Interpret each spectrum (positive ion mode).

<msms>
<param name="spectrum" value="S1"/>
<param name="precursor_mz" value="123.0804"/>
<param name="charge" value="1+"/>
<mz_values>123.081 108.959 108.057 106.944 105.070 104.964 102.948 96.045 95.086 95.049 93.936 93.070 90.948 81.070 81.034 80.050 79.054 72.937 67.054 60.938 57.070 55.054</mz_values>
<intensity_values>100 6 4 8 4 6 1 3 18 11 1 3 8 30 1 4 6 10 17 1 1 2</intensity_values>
<assignment>"C8H11O+ precursor" "" "C7H8O+•" "" "C8H9+ loss of H2O" "" "" "" "C7H11+ loss of CO" "C6H7O+ loss of C2H4" "" "C7H9+ loss of CH2O" "" "C6H9+ loss of C2H2O" "C5H5O+ loss of C3H6" "" "C6H7+ loss of C2H4O" "" "C5H7+ loss of C3H4O" "" "C4H9+ loss of C4H2O" "C4H7+ loss of C4H4O"</assignment>
</msms>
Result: C8H11O+; most likely C8H10O as [M+H]+. No structure assigned. Likely class: Phenols. RT 8.9 min.
Candidates for C8H10O [M+H]+, with the chance of each: 3,4-Xylenol, Cc1ccc(O)cc1C 0.06; 2-Methylbenzyl alcohol, Cc1ccccc1CO 0.04; 2,4-dimethylphenol, Cc1ccc(O)c(C)c1 0.04; 4-Ethylphenol, CCc1ccc(O)cc1 0.04; 2,6-Xylenol, Cc1cccc(C)c1O 0.04; other 0.78

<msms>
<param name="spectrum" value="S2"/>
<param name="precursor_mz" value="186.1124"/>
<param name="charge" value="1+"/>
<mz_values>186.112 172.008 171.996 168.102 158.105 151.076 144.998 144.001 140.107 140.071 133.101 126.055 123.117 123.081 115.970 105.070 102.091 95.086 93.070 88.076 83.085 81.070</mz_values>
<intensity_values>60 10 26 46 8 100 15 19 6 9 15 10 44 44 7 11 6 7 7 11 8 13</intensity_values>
<assignment>"C9H16NO3+ precursor" "" "" "C9H14NO2+ loss of H2O" "" "C9H11O2+ loss of H2O + NH3" "" "" "" "" "" "" "" "C8H11O+ loss of CH5NO2" "" "C8H9+ loss of CH7NO3" "" "C7H11+ loss of C2H5NO3" "C7H9+ loss of C2H7NO3" "" "C6H11+" "C6H9+"</assignment>
</msms>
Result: The ion is C9H16NO3+. RT 9.4 min.

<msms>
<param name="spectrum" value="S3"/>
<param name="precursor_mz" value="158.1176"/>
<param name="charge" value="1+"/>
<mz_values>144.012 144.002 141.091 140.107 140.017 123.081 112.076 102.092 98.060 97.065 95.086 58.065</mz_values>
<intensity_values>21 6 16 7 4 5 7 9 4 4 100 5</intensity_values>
<assignment>"" "" "C8H13O2+ loss of NH3" "" "" "C8H11O+ loss of H2O + NH3" "" "" "" "C6H9O+ loss of C2H7NO" "C7H11+ loss of CH5NO2" ""</assignment>
</msms>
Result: The ion is C8H16NO2+. RT 10.2 min.

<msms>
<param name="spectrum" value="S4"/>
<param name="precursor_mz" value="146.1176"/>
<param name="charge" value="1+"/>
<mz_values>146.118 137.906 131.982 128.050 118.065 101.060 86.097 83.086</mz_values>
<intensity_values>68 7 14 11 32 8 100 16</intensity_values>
<assignment>"C7H16NO2+ precursor" "" "" "" "" "C5H9O2+ loss of C2H7N" "C5H12N+ loss of C2H4O2" "C6H11+ loss of CH5NO2"</assignment>
</msms>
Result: The ion is C7H16NO2+. RT 8.8 min.

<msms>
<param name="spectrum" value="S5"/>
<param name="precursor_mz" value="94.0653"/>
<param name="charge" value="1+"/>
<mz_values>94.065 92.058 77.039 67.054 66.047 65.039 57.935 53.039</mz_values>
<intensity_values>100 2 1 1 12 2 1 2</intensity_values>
<assignment>"C6H8N+ precursor" "" "C6H5+ loss of NH3" "C5H7+ loss of HCN" "" "C5H5+ loss of CH3N" "" "C4H5+ loss of C2H3N"</assignment>
</msms>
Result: The ion is C6H8N+. RT 8.8 min.

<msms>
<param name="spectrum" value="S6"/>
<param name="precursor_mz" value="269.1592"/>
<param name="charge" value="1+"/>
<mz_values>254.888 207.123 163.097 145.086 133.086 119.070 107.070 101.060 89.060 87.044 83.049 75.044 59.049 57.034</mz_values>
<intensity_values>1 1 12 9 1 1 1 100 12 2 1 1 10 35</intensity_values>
<assignment>"" "" "C7H15O4+" "C7H13O3+" "" "" "" "C5H9O2+" "C4H9O2+" "" "" "" "C3H7O+" "C3H5O+"</assignment>
</msms>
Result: C11H25O7+; most likely C11H24O7 as [M+H]+. No structure assigned. RT 8.9 min.
Candidates for C11H24O7 [M+H]+, with the chance of each: 1,3-bis[2-(2-hydroxyethoxy)ethoxy]propan-2-ol, OCCOCCOCC(O)COCCOCCO 0.21; 2-[2-[2,3-bis(2-hydroxyethoxy)propoxy]ethoxy]ethanol, OCCOCCOCC(COCCO)OCCO 0.09; 2-[2-[1,3-bis(2-hydroxyethoxy)propan-2-yloxy]ethoxy]ethanol, OCCOCCOC(COCCO)COCCO 0.07; OCCOCCOCC(CO)OCCOCCO (in silico) 0.03; other 0.60

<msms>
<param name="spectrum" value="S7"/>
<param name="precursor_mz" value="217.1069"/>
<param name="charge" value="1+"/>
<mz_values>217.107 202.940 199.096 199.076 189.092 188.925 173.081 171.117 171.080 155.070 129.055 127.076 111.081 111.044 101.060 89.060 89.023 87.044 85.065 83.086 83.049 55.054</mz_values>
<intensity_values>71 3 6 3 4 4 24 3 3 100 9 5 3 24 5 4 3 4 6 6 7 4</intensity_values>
<assignment>"C10H17O5+ precursor" "" "C10H15O4+ loss of H2O" "" "" "" "C8H13O4+ loss of C2H4O" "" "" "C8H11O3+ loss of C2H6O2" "C6H9O3+ loss of C4H8O2" "C7H11O2+ loss of C3H6O3" "" "C6H7O2+" "C5H9O2+" "" "" "" "C5H9O+" "C6H11+" "C5H7O+" ""</assignment>
</msms>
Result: The ion is C10H17O5+. RT 9.9 min.

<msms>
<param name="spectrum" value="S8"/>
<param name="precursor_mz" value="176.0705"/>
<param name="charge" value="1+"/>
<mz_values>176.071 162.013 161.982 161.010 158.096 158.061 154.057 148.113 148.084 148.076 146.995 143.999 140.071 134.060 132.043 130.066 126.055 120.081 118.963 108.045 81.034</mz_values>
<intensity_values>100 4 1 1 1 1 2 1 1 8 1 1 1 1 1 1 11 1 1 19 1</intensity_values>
<assignment>"C10H10NO2+ precursor" "" "" "" "" "" "" "" "" "C9H10NO+ loss of CO" "" "" "" "C8H8NO+ loss of C2H2O" "" "C9H8N+ loss of CH2O2" "C6H8NO2+ loss of C4H2" "C8H10N+ loss of C2O2" "" "C6H6NO+ loss of C4H4O" ""</assignment>
</msms>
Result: The ion is C10H10NO2+. RT 10.1 min.

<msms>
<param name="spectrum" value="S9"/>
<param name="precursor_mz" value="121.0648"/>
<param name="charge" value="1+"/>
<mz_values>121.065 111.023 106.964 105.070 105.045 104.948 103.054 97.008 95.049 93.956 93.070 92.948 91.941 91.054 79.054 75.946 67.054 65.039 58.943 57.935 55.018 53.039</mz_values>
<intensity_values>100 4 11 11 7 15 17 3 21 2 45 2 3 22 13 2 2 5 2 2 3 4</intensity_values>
<assignment>"C8H9O+ precursor" "" "" "" "" "" "C8H7+ loss of H2O" "" "C6H7O+ loss of C2H2" "" "C7H9+ loss of CO" "" "" "C7H7+ loss of CH2O" "C6H7+ loss of C2H2O" "" "C5H7+ loss of C3H2O" "C5H5+ loss of C3H4O" "" "" "C3H3O+ loss of C5H6" "C4H5+ loss of C4H4O"</assignment>
</msms>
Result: The ion is C8H9O+. RT 9.1 min.

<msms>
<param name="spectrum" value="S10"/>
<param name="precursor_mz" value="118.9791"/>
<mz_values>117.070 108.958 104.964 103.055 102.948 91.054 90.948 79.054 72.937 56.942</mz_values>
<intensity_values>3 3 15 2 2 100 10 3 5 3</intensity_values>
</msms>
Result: No confident match or formula. RT 8.9 min.

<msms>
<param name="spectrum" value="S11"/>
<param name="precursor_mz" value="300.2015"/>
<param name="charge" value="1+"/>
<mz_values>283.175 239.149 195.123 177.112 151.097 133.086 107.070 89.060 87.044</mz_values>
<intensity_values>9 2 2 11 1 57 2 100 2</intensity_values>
<assignment>"C12H27O7+ loss of NH3" "" "" "" "" "C6H13O3+" "" "C4H9O2+" ""</assignment>
</msms>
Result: [M+NH4]+ of C12H26O7: Hexaethylene glycol, OCCOCCOCCOCCOCCOCCO, or an isomer much like it. Likely class: Organooxygen compounds. RT 9.7 min.
Candidates for C12H26O7 [M+NH4]+, with the chance of each: Hexaethylene glycol, OCCOCCOCCOCCOCCOCCO 0.47; other 0.53

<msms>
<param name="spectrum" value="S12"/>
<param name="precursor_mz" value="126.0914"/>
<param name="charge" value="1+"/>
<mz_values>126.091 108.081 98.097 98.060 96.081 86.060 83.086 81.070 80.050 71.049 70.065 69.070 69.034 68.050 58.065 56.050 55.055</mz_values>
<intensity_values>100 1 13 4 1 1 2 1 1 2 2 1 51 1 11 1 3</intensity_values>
<assignment>"C7H12NO+ precursor" "" "C6H12N+ loss of CO" "C5H8NO+ loss of C2H4" "" "" "C6H11+ loss of HNCO" "" "" "" "C4H8N+ loss of C3H4O" "" "C4H5O+ loss of C3H7N" "" "C3H8N+ loss of C4H4O" "" "C4H7+ loss of C3H5NO"</assignment>
</msms>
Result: The ion is C7H12NO+. RT 9.6 min.

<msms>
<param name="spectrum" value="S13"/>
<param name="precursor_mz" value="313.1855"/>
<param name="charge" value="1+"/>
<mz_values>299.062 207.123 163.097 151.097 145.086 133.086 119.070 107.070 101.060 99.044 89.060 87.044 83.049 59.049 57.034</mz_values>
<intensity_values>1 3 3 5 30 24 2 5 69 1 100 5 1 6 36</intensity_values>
<assignment>"" "" "" "C6H15O4+" "C7H13O3+" "C6H13O3+" "" "C4H11O3+" "C5H9O2+" "" "C4H9O2+" "C4H7O2+" "" "C3H7O+" "C3H5O+"</assignment>
</msms>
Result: C13H29O8+; most likely C13H28O8 as [M+H]+. No structure assigned. Likely class: Glycerolipids. RT 10.2 min.
Candidates for C13H28O8 [M+H]+, with the chance of each: OCCOCCOCCOCC(O)COCCOCCO (in silico) 0.13; OCCOCCOCCOCC(CO)OCCOCCO 0.08; OCCOCCOCC(COCCO)OCCOCCO 0.04; pentaerythritol ethoxylate (3/4 EO/OH), OCCOCC(COCCO)(COCCO)COCCO 0.03; other 0.72

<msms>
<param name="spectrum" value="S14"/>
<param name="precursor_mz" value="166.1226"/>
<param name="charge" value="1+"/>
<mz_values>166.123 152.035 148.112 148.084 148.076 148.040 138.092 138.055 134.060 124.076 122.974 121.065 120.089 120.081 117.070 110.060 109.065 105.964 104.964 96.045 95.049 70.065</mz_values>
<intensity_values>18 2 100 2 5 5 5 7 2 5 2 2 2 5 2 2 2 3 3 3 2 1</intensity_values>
<assignment>"C10H16NO+ precursor" "" "C10H14N+ loss of H2O" "" "" "" "C8H12NO+ loss of C2H4" "" "" "C7H10NO+ loss of C3H6" "" "" "" "C8H10N+ loss of C2H6O" "" "" "" "" "" "" "" ""</assignment>
</msms>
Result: The ion is C10H16NO+. RT 9.4 min.

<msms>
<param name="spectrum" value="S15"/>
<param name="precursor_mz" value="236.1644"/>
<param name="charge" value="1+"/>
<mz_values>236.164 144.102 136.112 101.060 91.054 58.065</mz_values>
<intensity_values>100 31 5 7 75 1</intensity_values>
<assignment>"C14H22NO2+ precursor" "C7H14NO2+ loss of C7H8" "C9H14N+" "C5H9O2+" "C7H7+" ""</assignment>
</msms>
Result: C14H22NO2+; most likely C14H22NO2 as [M]+. No structure assigned. RT 9.3 min.
Candidates for C14H22NO2 [M]+, with the chance of each: C[N+](C)(CCCCC(=O)O)Cc1ccccc1 (in silico) 0.17; other 0.83

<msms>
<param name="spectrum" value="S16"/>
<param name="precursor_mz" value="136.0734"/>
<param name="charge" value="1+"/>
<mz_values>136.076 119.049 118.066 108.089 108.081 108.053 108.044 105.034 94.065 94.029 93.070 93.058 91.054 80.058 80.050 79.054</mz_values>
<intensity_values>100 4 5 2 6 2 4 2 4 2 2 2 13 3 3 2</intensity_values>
<assignment>"C8H10NO+ precursor" "C8H7O+ loss of NH3" "C8H8N+ loss of H2O" "" "C7H10N+ loss of CO" "" "C6H6NO+ loss of C2H4" "C7H5O+ loss of CH5N" "C6H8N+ loss of C2H2O" "C5H4NO+ loss of C3H6" "C7H9+ loss of HNCO" "" "C7H7+ loss of CH3NO" "" "C5H6N+ loss of C3H4O" "C6H7+ loss of C2H3NO"</assignment>
</msms>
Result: The ion is C8H10NO+. RT 10.1 min.

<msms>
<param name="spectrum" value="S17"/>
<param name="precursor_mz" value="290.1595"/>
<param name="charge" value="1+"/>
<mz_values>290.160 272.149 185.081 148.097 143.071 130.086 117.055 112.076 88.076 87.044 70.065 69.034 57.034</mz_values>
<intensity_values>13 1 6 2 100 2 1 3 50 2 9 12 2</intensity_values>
<assignment>"C13H24NO6+ precursor" "" "C9H13O4+" "" "C7H11O3+" "" "" "" "C4H10NO+" "" "C4H8N+" "C4H5O+" ""</assignment>
</msms>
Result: C13H24NO6+; most likely C13H23NO6 as [M+H]+. No structure assigned. RT 10.1 min.

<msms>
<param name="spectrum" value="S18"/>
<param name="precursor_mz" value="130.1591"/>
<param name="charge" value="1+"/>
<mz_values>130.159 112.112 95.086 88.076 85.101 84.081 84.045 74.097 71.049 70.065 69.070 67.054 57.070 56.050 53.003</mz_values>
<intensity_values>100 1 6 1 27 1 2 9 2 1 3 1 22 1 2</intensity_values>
<assignment>"C8H20N+ precursor" "" "" "" "C6H13+ loss of C2H7N" "" "" "C4H12N+ loss of C4H8" "" "" "C5H9+ loss of C3H11N" "" "C4H9+ loss of C4H11N" "" ""</assignment>
</msms>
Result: The ion is C8H20N+. RT 10.1 min.

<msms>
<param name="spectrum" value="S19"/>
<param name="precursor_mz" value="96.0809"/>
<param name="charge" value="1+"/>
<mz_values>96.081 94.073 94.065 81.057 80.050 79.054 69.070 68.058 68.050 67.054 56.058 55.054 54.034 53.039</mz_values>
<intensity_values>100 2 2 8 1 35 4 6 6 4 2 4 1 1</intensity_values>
<assignment>"" "" "" "" "" "C6H7+ loss of NH3" "C5H9+ loss of HCN" "" "C4H6N+ loss of C2H4" "C5H7+ loss of CH3N" "" "C4H7+ loss of C2H3N" "" "C4H5+ loss of C2H5N"</assignment>
</msms>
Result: The ion is C6H10N+. RT 10.1 min.

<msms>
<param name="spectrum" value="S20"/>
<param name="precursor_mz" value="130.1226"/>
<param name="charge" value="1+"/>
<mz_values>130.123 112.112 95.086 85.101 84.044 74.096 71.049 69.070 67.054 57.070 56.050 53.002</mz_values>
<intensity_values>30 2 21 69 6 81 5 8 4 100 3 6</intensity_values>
<assignment>"C7H16NO+ precursor" "" "C7H11+ loss of H2O + NH3" "C6H13+ loss of CH3NO" "" "C4H12N+ loss of C3H4O" "C4H7O+ loss of C3H9N" "C5H9+ loss of C2H7NO" "C5H7+ loss of C2H9NO" "C4H9+ loss of C3H7NO" "" ""</assignment>
</msms>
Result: The ion is C7H16NO+. RT 10.0 min.

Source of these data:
Instrument: Q Exactive HF
Study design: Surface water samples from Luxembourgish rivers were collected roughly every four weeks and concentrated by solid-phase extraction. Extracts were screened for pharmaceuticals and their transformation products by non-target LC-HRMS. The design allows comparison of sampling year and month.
Setting: river, Luxembourg monitoring
Method: LC-HRMS Q Exactive HF, positive mode
Material: river surface water
Extract: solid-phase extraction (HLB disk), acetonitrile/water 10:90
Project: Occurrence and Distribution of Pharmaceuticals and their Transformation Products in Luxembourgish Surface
